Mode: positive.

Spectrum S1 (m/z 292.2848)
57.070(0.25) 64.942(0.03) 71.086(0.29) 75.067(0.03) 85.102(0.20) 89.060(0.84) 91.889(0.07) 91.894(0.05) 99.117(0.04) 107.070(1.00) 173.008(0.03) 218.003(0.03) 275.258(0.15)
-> Ion C16H38NO3+, likely [M+NH4]+ of C16H34O3; structure open. Class: Organooxygen compounds. It comes off at 6.0 min.
Candidates for C16H34O3 [M+NH4]+, with the chance of each: 2-(2-dodecoxyethoxy)ethanol, CCCCCCCCCCCCOCCOCCO 0.48; none of these 0.52

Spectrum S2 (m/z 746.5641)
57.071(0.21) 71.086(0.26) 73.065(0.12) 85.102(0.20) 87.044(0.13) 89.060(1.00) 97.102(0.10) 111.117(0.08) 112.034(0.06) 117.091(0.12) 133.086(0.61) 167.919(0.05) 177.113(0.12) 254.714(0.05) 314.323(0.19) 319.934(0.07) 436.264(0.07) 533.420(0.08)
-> Ion C37H80NO13+, likely [M+NH4]+ of C37H76O13; structure open. Class: Organooxygen compounds. It comes off at 6.0 min.
Candidates for C37H76O13 [M+NH4]+, with the chance of each: CCCCCCCCCCCCCOCCOCCOCCOCCOCCOCCOCCOCCOCCOCCOCCOCCO 0.30; CC(C)CCCCCCCCCCOCCOCCOCCOCCOCCOCCOCCOCCOCCOCCOCCOCCO 0.06; none of these 0.64

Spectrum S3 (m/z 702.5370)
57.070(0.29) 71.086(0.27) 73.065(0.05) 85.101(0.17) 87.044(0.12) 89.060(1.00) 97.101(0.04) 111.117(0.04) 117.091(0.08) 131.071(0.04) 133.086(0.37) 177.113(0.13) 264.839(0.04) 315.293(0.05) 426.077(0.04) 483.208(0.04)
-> Ion C35H76NO12+, likely [M+NH4]+ of C35H72O12; structure open. Class: Organooxygen compounds. It comes off at 6.1 min.
Candidates for C35H72O12 [M+NH4]+, with the chance of each: CCCCCCCCCCCCCOCCOCCOCCOCCOCCOCCOCCOCCOCCOCCOCCO 0.30; CC(C)CCCCCCCCCCOCCOCCOCCOCCOCCOCCOCCOCCOCCOCCOCCO 0.08; none of these 0.62

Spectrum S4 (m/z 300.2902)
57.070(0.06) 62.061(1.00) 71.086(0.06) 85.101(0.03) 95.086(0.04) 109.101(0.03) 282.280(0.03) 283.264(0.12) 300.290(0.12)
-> Losses: H3N (ammonia) to 283.264. C18H37NO2, seen as [M+H]+. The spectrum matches Palmitoylethanolamide, CCCCCCCCCCCCCCCC(=O)NCCO (MSI level 2). Shorthand NAE 16:0. Branching and double-bond position are not determined by this spectrum. Compound class: Organic acids and derivatives > Carboximidic acids and derivatives. It comes off at 6.1 min.

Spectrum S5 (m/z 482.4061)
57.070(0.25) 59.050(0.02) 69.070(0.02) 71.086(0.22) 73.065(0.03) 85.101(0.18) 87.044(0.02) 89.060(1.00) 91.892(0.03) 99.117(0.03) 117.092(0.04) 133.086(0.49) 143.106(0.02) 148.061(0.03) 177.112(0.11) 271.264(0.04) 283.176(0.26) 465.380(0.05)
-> Fragments: 283.176 C12H27O7+, 71.086 C5H11+, 57.070 C4H9+. Ion C25H56NO7+, likely [M+NH4]+ of C25H52O7; structure open. Class: Organooxygen compounds. It comes off at 6.1 min.
Candidates for C25H52O7 [M+NH4]+, with the chance of each: CCCCCCCCCCCCCOCCOCCOCCOCCOCCOCCO 0.30; CC(C)CCCCCCCCCCOCCOCCOCCOCCOCCOCCO 0.11; none of these 0.59

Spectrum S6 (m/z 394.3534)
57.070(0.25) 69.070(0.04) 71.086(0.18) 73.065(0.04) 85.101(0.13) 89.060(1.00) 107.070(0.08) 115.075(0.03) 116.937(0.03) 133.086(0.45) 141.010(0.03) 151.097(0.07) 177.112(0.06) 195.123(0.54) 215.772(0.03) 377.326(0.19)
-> Peaks explained: 377.326 C21H45O5+, 195.123 C8H19O5+, 107.070 C4H11O3+, 85.101 C6H13+, 71.086 C5H11+, 57.070 C4H9+. Ion C21H48NO5+, likely [M+NH4]+ of C21H44O5; structure open. Class: Organooxygen compounds. It comes off at 6.1 min.
Candidates for C21H44O5 [M+NH4]+, with the chance of each: 2-[2-[2-(2-tridecoxyethoxy)ethoxy]ethoxy]ethanol, CCCCCCCCCCCCCOCCOCCOCCOCCO 0.30; 2-[2-[2-[2-(11-methyldodecoxy)ethoxy]ethoxy]ethoxy]ethanol, CC(C)CCCCCCCCCCOCCOCCOCCOCCO 0.05; none of these 0.65

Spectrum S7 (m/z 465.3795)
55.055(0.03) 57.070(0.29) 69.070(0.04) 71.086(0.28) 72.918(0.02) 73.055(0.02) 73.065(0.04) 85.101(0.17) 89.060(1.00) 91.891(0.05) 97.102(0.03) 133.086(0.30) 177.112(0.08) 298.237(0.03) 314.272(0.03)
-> Fragments: 85.101 C6H13+, 71.086 C5H11+, 57.070 C4H9+. Ion C25H53O7+, likely [M+H]+ of C25H52O7; structure open. It comes off at 6.2 min.
Candidates for C25H52O7 [M+H]+, with the chance of each: CCCCCCCCCCCCCOCCOCCOCCOCCOCCOCCO 0.30; CC(C)CCCCCCCCCCOCCOCCOCCOCCOCCOCCO 0.12; none of these 0.58

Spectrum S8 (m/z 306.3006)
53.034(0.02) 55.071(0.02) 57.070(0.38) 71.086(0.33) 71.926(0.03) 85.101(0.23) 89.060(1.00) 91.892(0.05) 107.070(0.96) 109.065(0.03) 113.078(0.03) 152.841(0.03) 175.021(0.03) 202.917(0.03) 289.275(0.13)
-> Assigned ions: 107.070 C4H11O3+, 85.101 C6H13+, 71.086 C5H11+, 57.070 C4H9+. Ion C17H40NO3+, likely [M+NH4]+ of C17H36O3; structure open. Class: Organooxygen compounds. It comes off at 6.3 min.

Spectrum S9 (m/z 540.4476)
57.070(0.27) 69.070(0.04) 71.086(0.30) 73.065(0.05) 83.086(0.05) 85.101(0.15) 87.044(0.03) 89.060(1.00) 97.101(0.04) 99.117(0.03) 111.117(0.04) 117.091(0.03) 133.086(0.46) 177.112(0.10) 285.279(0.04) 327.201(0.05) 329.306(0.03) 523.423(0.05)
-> Ion C28H62NO8+, likely [M+NH4]+ of C28H58O8; structure open. Class: Organooxygen compounds. It comes off at 6.5 min.
Candidates for C28H58O8 [M+NH4]+, with the chance of each: CCCCCCCCCCCCCCOCCOCCOCCOCCOCCOCCOCCO 0.48; none of these 0.52

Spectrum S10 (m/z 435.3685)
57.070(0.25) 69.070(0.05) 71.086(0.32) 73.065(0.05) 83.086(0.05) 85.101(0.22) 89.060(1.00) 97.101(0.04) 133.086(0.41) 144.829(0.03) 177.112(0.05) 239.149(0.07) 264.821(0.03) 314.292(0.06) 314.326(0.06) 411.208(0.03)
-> Fragments: 71.086 C5H11+, 57.070 C4H9+. Ion C24H51O6+, likely [M+H]+ of C24H50O6; structure open. Class: Organooxygen compounds. It comes off at 6.5 min.
Candidates for C24H50O6 [M+H]+, with the chance of each: CCCCCCCCCCCCCCOCCOCCOCCOCCOCCO 0.53; none of these 0.47

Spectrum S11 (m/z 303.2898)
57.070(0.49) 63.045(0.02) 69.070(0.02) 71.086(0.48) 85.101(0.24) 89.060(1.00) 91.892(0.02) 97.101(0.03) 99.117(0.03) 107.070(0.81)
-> Ion C18H39O3+, likely [M+H]+ of C18H38O3; structure open. It comes off at 6.6 min.
Candidates for C18H38O3 [M+H]+, with the chance of each: 2-(2-tetradecoxyethoxy)ethanol, CCCCCCCCCCCCCCOCCOCCO 0.51; none of these 0.49

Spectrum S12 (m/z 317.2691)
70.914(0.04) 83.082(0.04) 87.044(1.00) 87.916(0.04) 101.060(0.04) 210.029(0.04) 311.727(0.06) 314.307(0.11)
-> Composition C18H37O4+; not identified further. It comes off at 6.7 min.

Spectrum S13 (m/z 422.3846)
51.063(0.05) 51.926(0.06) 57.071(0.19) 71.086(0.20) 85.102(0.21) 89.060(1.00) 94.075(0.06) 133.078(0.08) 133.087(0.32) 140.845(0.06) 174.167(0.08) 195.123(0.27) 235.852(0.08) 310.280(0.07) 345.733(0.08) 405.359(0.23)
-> Peaks explained: 405.359 C23H49O5+, 195.123 C8H19O5+. Ion C23H52NO5+, likely [M+NH4]+ of C23H48O5; structure open. Class: Organooxygen compounds. It comes off at 6.8 min.
Candidates for C23H48O5 [M+NH4]+, with the chance of each: 2-[2-[2-(2-pentadecoxyethoxy)ethoxy]ethoxy]ethanol, CCCCCCCCCCCCCCCOCCOCCOCCOCCO 0.53; none of these 0.47

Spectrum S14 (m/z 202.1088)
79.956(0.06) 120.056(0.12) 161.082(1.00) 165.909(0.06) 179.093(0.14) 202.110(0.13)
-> Composition C10H12N5+; not identified further. It comes off at 7.6 min.

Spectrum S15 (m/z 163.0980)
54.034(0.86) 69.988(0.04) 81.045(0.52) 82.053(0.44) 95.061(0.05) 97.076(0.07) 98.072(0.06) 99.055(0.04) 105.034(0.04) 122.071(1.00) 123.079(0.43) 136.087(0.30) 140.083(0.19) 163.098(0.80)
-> Peaks explained: 136.087 C7H10N3+, 122.071 C6H8N3+, 98.072 C4H8N3+, 97.076 C5H9N2+, 81.045 C4H5N2+, 54.034 C3H4N+. Composition C8H11N4+; not identified further. It comes off at 7.7 min.

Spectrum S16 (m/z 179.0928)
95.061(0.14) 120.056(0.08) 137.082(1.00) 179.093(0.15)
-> Ion C8H11N4O+, likely [M+H]+ of C8H10N4O; structure open. It comes off at 7.8 min.

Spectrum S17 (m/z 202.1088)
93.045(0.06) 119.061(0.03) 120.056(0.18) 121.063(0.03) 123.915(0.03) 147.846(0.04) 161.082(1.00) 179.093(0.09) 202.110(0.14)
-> Composition C10H12N5+; not identified further. It comes off at 8.1 min.

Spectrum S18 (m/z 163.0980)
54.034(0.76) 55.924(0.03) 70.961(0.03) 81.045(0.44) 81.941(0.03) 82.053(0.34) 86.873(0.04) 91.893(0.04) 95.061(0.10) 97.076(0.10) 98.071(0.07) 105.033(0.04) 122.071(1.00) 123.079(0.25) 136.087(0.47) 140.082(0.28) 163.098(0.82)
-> Composition C8H11N4+; not identified further. It comes off at 8.2 min.

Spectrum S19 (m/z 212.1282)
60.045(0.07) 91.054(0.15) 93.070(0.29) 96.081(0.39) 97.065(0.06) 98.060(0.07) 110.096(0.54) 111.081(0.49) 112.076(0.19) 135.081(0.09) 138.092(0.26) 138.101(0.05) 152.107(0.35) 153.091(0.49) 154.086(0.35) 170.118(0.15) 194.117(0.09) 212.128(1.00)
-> Main product ions: 153.091 C9H13O2+, 110.096 C7H12N+. Composition C11H18NO3+; not identified further. It comes off at 10.2 min.

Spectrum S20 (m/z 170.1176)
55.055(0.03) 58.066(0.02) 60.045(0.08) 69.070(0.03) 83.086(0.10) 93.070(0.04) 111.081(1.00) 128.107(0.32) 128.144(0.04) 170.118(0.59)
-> Composition C9H16NO2+; not identified further. It comes off at 10.2 min.

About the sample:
Source: Homo sapiens
Mass spectrometer: Q Exactive
Material: skin swab
Study: Pharm vs Control Skin study
